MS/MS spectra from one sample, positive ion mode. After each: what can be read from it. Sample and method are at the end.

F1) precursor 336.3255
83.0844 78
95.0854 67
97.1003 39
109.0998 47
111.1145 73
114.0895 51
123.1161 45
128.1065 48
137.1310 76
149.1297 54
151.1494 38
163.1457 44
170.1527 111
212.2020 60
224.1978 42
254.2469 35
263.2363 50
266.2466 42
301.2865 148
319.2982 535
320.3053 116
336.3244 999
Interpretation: Best ion formula, uncertain: C22H42NO+. Elutes at 641 s.
Peak assignments: m/z 83.0844 C6H11+ | m/z 95.0854 C7H11+ | m/z 97.1003 C7H13+ | m/z 109.0998 C8H13+ | m/z 123.1161 C9H15+ | m/z 128.1065 C7H14NO+ | m/z 137.1310 C10H17+ | m/z 151.1494 C11H19+ | m/z 170.1527 C10H20NO+ | m/z 212.2020 C13H26NO+ | m/z 254.2469 C16H32NO+ (C6H10 lost) | m/z 263.2363 C18H31O+ (C4H11N lost) | m/z 266.2466 C17H32NO+ (C5H10 lost) | m/z 301.2865 C22H37+ (H2O + NH3 lost) | m/z 319.2982 C22H39O+ (NH3 lost) | m/z 336.3244 C22H42NO+ precursor

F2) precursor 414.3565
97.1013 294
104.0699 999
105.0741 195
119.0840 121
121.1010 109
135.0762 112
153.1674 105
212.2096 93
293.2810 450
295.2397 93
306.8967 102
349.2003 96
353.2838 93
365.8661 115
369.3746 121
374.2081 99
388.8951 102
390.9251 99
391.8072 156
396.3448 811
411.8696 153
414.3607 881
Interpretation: Composition C24H48NO4+; not identified further. Elutes at 586 s.
Peak assignments: m/z 97.1013 C7H13+ | m/z 104.0699 C4H10NO2+ | m/z 119.0840 C9H11+ | m/z 121.1010 C9H13+ | m/z 293.2810 C20H37O+ | m/z 396.3448 C24H46NO3+ (H2O lost) | m/z 414.3607 C24H48NO4+ precursor

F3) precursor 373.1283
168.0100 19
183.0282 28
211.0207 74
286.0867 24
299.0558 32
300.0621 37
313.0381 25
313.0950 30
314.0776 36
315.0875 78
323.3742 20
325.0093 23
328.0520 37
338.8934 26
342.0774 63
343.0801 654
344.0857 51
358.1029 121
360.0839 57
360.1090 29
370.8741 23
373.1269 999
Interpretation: Ion C20H21O7+, likely [M+H]+ of C20H20O7; structure open. Likely class: Flavonoids. Elutes at 339 s.
Peak assignments: m/z 183.0282 C8H7O5+ | m/z 299.0558 C16H11O6+ (C4H10O lost) | m/z 315.0875 C17H15O6+ (C3H6O lost) | m/z 343.0801 C18H15O7+ (C2H6 lost) | m/z 373.1269 C20H21O7+ precursor
Possible structures for C20H20O7 [M+H]+ (probability): Tangeritin, COc1ccc(-c2cc(=O)c3c(OC)c(OC)c(OC)c(OC)c3o2)cc1 0.09 | 3,4',5,6,8-Pentamethoxyflavone, COc1ccc(-c2oc3c(OC)cc(OC)c(OC)c3c(=O)c2OC)cc1 0.03 | something else 0.88

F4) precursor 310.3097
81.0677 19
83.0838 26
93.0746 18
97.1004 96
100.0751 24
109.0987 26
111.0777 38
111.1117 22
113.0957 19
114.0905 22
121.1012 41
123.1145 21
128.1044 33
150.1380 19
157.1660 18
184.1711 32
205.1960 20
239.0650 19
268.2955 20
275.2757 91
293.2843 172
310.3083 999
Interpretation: Composition C20H40NO+; not identified further. Elutes at 627 s.
Peak assignments: m/z 97.1004 C7H13+ | m/z 100.0751 C5H10NO+ | m/z 113.0957 C7H13O+ | m/z 114.0905 C6H12NO+ | m/z 121.1012 C9H13+ | m/z 184.1711 C11H22NO+ | m/z 293.2843 C20H37O+ (NH3 lost) | m/z 310.3083 C20H40NO+ precursor

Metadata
Species: Citrus sinensis
Mass spectrometer: maXis 4G
Preparation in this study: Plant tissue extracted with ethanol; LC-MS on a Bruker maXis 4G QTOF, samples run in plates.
Genotype: rootstock: Swingle
Health: Sick
Hlb disease rating: 5
Strain: Hamlin
Material: Budwood
Study: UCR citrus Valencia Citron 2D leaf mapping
